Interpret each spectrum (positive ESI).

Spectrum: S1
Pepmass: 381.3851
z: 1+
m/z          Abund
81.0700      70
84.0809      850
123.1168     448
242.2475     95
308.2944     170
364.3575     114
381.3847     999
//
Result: Tentative composition C24H49N2O+. Retention 294 s.
Fragment ions: 81.0700: C6H9+; 84.0809: C5H10N+; 123.1168: C9H15+; 242.2475: C15H32NO+; 308.2944: C20H38NO+ loss of C4H11N; 364.3575: C24H46NO+ loss of NH3; 381.3847: C24H49N2O+ precursor

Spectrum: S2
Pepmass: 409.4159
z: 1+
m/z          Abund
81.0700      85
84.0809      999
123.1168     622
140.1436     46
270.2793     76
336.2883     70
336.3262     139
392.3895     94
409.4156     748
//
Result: Formula only (level 4): C26H52N2O, [M+H]+. Retention 334 s.
Fragment ions: 81.0700: C6H9+; 84.0809: C5H10N+; 123.1168: C9H15+; 140.1436: C9H18N+; 270.2793: C17H36NO+; 336.3262: C22H42NO+ loss of C4H11N; 392.3895: C26H50NO+ loss of NH3; 409.4156: C26H53N2O+ precursor

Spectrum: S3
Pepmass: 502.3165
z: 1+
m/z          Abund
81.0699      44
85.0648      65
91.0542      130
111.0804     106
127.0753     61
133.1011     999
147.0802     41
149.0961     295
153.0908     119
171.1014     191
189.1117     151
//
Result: C29H40O6, [M+NH4]+: CCCc1ccc(C2OC(C(O)CO)C3OC(c4ccc(CCC)cc4)OC(CCC)C3O2)cc1 or an isomer (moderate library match). Retention 373 s.
Fragment ions: 85.0648: C5H9O+; 91.0542: C7H7+; 133.1011: C10H13+; 147.0802: C10H11O+; 149.0961: C10H13O+; 153.0908: C9H13O2+; 171.1014: C9H15O3+; 189.1117: C9H17O4+

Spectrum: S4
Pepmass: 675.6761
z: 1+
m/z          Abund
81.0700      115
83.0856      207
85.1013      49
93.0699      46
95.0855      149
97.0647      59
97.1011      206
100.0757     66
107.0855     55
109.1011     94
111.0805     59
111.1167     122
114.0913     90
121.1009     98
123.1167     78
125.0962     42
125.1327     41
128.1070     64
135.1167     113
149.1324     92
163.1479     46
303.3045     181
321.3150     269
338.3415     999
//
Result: Ion formula C44H87N2O2+; adduct and structure open. Retention 542 s.
Fragment ions: 81.0700: C6H9+; 83.0856: C6H11+; 85.1013: C6H13+; 93.0699: C7H9+; 95.0855: C7H11+; 97.0647: C6H9O+; 97.1011: C7H13+; 100.0757: C5H10NO+; 107.0855: C8H11+; 109.1011: C8H13+; 111.0805: C7H11O+; 111.1167: C8H15+; 114.0913: C6H12NO+; 121.1009: C9H13+; 123.1167: C9H15+; 125.0962: C8H13O+; 125.1327: C9H17+; 128.1070: C7H14NO+; 135.1167: C10H15+; 149.1324: C11H17+; 163.1479: C12H19+; 303.3045: C22H39+; 321.3150: C22H41O+; 338.3415: C22H44NO+

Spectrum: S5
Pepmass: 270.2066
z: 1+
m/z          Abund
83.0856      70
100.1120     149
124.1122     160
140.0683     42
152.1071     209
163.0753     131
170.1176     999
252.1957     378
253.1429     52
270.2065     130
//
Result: C15H28NO3+; most likely C15H27NO3 as [M+H]+. No structure assigned. Retention 219 s.
Fragment ions: 83.0856: C6H11+; 100.1120: C6H14N+; 124.1122: C8H14N+; 152.1071: C9H14NO+; 170.1176: C9H16NO2+; 252.1957: C15H26NO2+ loss of H2O; 270.2065: C15H28NO3+ precursor

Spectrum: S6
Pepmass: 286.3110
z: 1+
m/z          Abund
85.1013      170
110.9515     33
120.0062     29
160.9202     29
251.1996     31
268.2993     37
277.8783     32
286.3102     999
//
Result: Ion formula C18H40NO+; adduct and structure open. Retention 275 s.
Fragment ions: 85.1013: C6H13+; 268.2993: C18H38N+ loss of H2O; 286.3102: C18H40NO+ precursor

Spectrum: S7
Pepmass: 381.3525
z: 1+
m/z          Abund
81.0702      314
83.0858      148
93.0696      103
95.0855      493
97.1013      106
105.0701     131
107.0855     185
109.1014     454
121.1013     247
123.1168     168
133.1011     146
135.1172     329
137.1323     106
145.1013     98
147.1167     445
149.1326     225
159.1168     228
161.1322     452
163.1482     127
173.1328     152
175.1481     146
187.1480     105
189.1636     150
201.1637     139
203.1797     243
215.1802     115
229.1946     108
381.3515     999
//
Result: Ion formula C28H45+; adduct and structure open. Retention 631 s.
Fragment ions: 81.0702: C6H9+; 83.0858: C6H11+; 93.0696: C7H9+; 95.0855: C7H11+; 97.1013: C7H13+; 105.0701: C8H9+; 107.0855: C8H11+; 109.1014: C8H13+; 121.1013: C9H13+; 123.1168: C9H15+; 133.1011: C10H13+; 135.1172: C10H15+; 137.1323: C10H17+; 145.1013: C11H13+; 147.1167: C11H15+; 149.1326: C11H17+; 159.1168: C12H15+; 161.1322: C12H17+; 163.1482: C12H19+; 173.1328: C13H17+; 175.1481: C13H19+; 187.1480: C14H19+; 189.1636: C14H21+; 201.1637: C15H21+; 203.1797: C15H23+; 215.1802: C16H23+; 229.1946: C17H25+; 381.3515: C28H45+ precursor

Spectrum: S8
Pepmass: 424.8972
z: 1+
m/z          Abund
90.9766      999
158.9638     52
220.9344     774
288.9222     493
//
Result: No annotation. Retention 336 s.

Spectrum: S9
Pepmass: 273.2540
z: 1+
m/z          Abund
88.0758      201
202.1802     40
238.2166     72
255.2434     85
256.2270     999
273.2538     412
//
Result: Ion formula C15H33N2O2+; adduct and structure open. Retention 148 s.
Fragment ions: 88.0758: C4H10NO+; 202.1802: C11H24NO2+ loss of C4H9N; 238.2166: C15H28NO+ loss of H2O + NH3; 255.2434: C15H31N2O+ loss of H2O; 256.2270: C15H30NO2+ loss of NH3; 273.2538: C15H33N2O2+ precursor

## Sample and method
Sample origin: Tunicata
Acquired on: Q Exactive
Preparation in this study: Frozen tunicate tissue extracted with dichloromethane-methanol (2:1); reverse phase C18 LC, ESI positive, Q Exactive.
Material: tunicate tissue
Extract: dichloromethane-methanol (2:1)
Strain: Didemnum sp - Black and cream patch
Method: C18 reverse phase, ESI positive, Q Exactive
Data set: IIN OSU South African Tunicate samples curated
